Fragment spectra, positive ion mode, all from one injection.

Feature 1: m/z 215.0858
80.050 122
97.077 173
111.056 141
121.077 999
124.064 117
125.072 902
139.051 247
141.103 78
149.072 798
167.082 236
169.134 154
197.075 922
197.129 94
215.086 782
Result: C9H15N2O2S+; most likely C9H14N2O2S as [M+H]+. No structure assigned. Retention time: 125 s.
Peaks: 80.050 C5H6N+ | 97.077 C5H9N2+ | 111.056 C5H7N2O+ | 121.077 C7H9N2+ (loss of C2H6O2S) | 124.064 C6H8N2O+• | 125.072 C6H9N2O+ (loss of C3H6OS) | 139.051 C6H7N2O2+ (loss of C3H8S) | 141.103 C7H13N2O+ (loss of C2H2OS) | 149.072 C8H9N2O+ (loss of CH6OS) | 167.082 C8H11N2O2+ (loss of CH4S) | 197.075 C9H13N2OS+ (loss of H2O) | 215.086 C9H15N2O2S+ (precursor)

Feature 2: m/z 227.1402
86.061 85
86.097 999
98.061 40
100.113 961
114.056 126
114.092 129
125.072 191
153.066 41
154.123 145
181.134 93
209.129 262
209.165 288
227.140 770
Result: C11H19N2O3+; most likely C11H18N2O3 as [M+H]+. No structure assigned. Retention time: 125 s.
Peaks: 86.061 C4H8NO+ | 86.097 C5H12N+ | 98.061 C5H8NO+ | 100.113 C6H14N+ | 114.056 C5H8NO2+ | 114.092 C6H12NO+ | 125.072 C6H9N2O+ | 153.066 C7H9N2O2+ (loss of C4H10O) | 154.123 C9H16NO+ (loss of C2H3NO2) | 181.134 C10H17N2O+ (loss of CH2O2) | 209.129 C11H17N2O2+ (loss of H2O) | 227.140 C11H19N2O3+ (precursor)

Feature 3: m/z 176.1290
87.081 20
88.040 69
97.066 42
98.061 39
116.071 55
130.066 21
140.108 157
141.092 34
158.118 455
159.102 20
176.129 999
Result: Composition C8H18NO3+; not identified further. Retention time: 126 s.
Peaks: 87.081 C5H11O+ (loss of C3H7NO2) | 88.040 C3H6NO2+ (loss of C5H12O) | 97.066 C6H9O+ (loss of C2H9NO2) | 98.061 C5H8NO+ (loss of C3H10O2) | 116.071 C5H10NO2+ (loss of C3H8O) | 140.108 C8H14NO+ (loss of 2 H2O) | 141.092 C8H13O2+ (loss of H2O + NH3) | 158.118 C8H16NO2+ (loss of H2O) | 159.102 C8H15O3+ (loss of NH3) | 176.129 C8H18NO3+ (precursor)

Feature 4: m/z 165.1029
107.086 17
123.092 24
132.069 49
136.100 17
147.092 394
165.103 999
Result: Composition C9H13N2O+; not identified further. Retention time: 126 s.
Peaks: 107.086 C8H11+ (loss of CH2N2O) | 123.092 C7H11N2+ (loss of C2H2O) | 132.069 C8H8N2+• | 147.092 C9H11N2+ (loss of H2O) | 165.103 C9H13N2O+ (precursor)

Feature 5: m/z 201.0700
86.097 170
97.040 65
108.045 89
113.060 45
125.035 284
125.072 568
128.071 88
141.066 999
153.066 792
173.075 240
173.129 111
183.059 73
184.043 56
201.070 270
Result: Ion formula probably C8H13N2O2S+. Retention time: 124 s.
Peaks: 86.097 C5H12N+ | 97.040 C4H5N2O+ | 108.045 C6H6NO+ (loss of C2H7NOS) | 113.060 C6H9O2+ (loss of C2H4N2S) | 125.035 C5H5N2O2+ (loss of C3H8S) | 125.072 C6H9N2O+ (loss of C2H4OS) | 128.071 C6H10NO2+ (loss of C2H3NS) | 141.066 C6H9N2O2+ (loss of C2H4S) | 153.066 C7H9N2O2+ (loss of CH4S) | 173.075 C7H13N2OS+ (loss of CO) | 183.059 C8H11N2OS+ (loss of H2O) | 184.043 C8H10NO2S+ (loss of NH3) | 201.070 C8H13N2O2S+ (precursor)

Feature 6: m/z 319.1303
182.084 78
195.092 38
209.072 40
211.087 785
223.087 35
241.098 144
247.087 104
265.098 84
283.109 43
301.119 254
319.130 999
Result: C16H19N2O5+; most likely C16H18N2O5 as [M+H]+. No structure assigned. Retention time: 130 s.
Peaks: 195.092 C13H11N2+ | 209.072 C13H9N2O+ | 211.087 C13H11N2O+ | 223.087 C14H11N2O+ (loss of C2H8O4) | 241.098 C14H13N2O2+ (loss of C2H6O3) | 247.087 C16H11N2O+ (loss of H8O4) | 265.098 C16H13N2O2+ (loss of 3 H2O) | 283.109 C16H15N2O3+ (loss of 2 H2O) | 301.119 C16H17N2O4+ (loss of H2O) | 319.130 C16H19N2O5+ (precursor)
Chance of each structure for C16H18N2O5 [M+H]+: 1-(1H-perimidin-2-yl)pentane-1,2,3,4,5-pentol, OCC(O)C(O)C(O)C(O)C1=Nc2cccc3cccc(c23)N1, p=0.16 | 1-(9H-pyrido[3,4-b]indol-1-yl)pentane-1,2,3,4,5-pentol, OCC(O)C(O)C(O)C(O)c1nccc2c1[nH]c1ccccc12 (in silico), p=0.13 | 1-(1H-benzo[f]benzimidazol-2-yl)pentane-1,2,3,4,5-pentol, OCC(O)C(O)C(O)C(O)c1nc2cc3ccccc3cc2[nH]1, p=0.13 | OCc1cc2c([nH]c3ccccc32)c(C(O)C(O)C(O)CO)n1, p=0.06 | other, p=0.52

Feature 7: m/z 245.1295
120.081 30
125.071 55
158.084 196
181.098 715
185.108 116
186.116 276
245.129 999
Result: Composition C14H17N2O2+; not identified further. Likely class: Carboxylic acids and derivatives. Retention time: 129 s.
Peaks: 120.081 C8H10N+ | 125.071 C6H9N2O+ | 158.084 C10H10N2+• | 181.098 C9H13N2O2+ (loss of C5H4) | 185.108 C12H13N2+ (loss of C2H4O2) | 186.116 C12H14N2+• | 245.129 C14H17N2O2+ (precursor)

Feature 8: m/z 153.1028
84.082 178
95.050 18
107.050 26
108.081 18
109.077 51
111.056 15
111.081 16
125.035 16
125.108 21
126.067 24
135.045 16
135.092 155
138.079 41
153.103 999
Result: C8H13N2O+; most likely C8H12N2O as [M+H]+. No structure assigned. Retention time: 124 s.
Peaks: 84.082 C5H10N+ (loss of C3H3NO) | 95.050 C6H7O+ (loss of C2H6N2) | 107.050 C7H7O+ (loss of CH6N2) | 108.081 C7H10N+ (loss of CH3NO) | 109.077 C6H9N2+ (loss of C2H4O) | 111.056 C5H7N2O+ (loss of C3H6) | 125.108 C7H13N2+ (loss of CO) | 135.092 C8H11N2+ (loss of H2O) | 138.079 C7H10N2O+• | 153.103 C8H13N2O+ (precursor)
Chance of each structure for C8H12N2O [M+H]+: 2-isopropyl-3-methoxypyrazine, COc1nccnc1C(C)C, p=0.12 | other, p=0.88

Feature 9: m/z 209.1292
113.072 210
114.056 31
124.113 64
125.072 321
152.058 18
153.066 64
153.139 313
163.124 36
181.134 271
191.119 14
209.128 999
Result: Composition C11H17N2O2+; not identified further. Retention time: 125 s.
Peaks: 113.072 C5H9N2O+ (loss of C6H8O) | 114.056 C5H8NO2+ (loss of C6H9N) | 124.113 C8H14N+ (loss of C3H3NO2) | 125.072 C6H9N2O+ (loss of C5H8O) | 153.066 C7H9N2O2+ (loss of C4H8) | 153.139 C9H17N2+ (loss of C2O2) | 163.124 C10H15N2+ (loss of CH2O2) | 181.134 C10H17N2O+ (loss of CO) | 191.119 C11H15N2O+ (loss of H2O) | 209.128 C11H17N2O2+ (precursor)

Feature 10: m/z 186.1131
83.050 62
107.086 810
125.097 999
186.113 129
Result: Composition C9H16NO3+; not identified further. Retention time: 128 s.
Peaks: 83.050 C5H7O+ | 107.086 C8H11+ (loss of CH5NO3) | 125.097 C8H13O+ (loss of CH3NO2) | 186.113 C9H16NO3+ (precursor)

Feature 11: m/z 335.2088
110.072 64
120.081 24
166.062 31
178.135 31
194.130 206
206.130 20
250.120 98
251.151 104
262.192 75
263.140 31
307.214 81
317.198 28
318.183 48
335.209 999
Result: Composition C17H27N4O3+; not identified further. Retention time: 127 s.
Peaks: 110.072 C5H8N3+ | 120.081 C8H10N+ | 166.062 C7H8N3O2+ | 178.135 C10H16N3+ | 194.130 C10H16N3O+ | 206.130 C11H16N3O+ | 250.120 C12H16N3O3+ (loss of C5H11N) | 251.151 C12H19N4O2+ (loss of C5H8O) | 262.192 C15H24N3O+ (loss of C2H3NO2) | 263.140 C14H19N2O3+ (loss of C3H8N2) | 307.214 C16H27N4O2+ (loss of CO) | 317.198 C17H25N4O2+ (loss of H2O) | 318.183 C17H24N3O3+ (loss of NH3) | 335.209 C17H27N4O3+ (precursor)

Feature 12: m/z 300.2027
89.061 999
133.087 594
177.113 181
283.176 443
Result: [M+NH4]+ of C12H26O7: Hexaethylene glycol, OCCOCCOCCOCCOCCOCCO. Likely class: Organooxygen compounds. Retention time: 129 s.
Peaks: 89.061 C4H9O2+ | 133.087 C6H13O3+ | 283.176 C12H27O7+ (loss of NH3)
Chance of each structure for C12H26O7 [M+NH4]+: Hexaethylene glycol, OCCOCCOCCOCCOCCOCCO, p=0.95 | other, p=0.05

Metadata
The study covers: Epicoccum, Bacillus
Mass spectrometer: Q Exactive
Preparation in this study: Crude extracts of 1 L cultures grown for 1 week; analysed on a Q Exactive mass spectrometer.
Time: 1 week
Material: crude extract of culture
Project: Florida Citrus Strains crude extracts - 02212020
Tags: citrus
Repository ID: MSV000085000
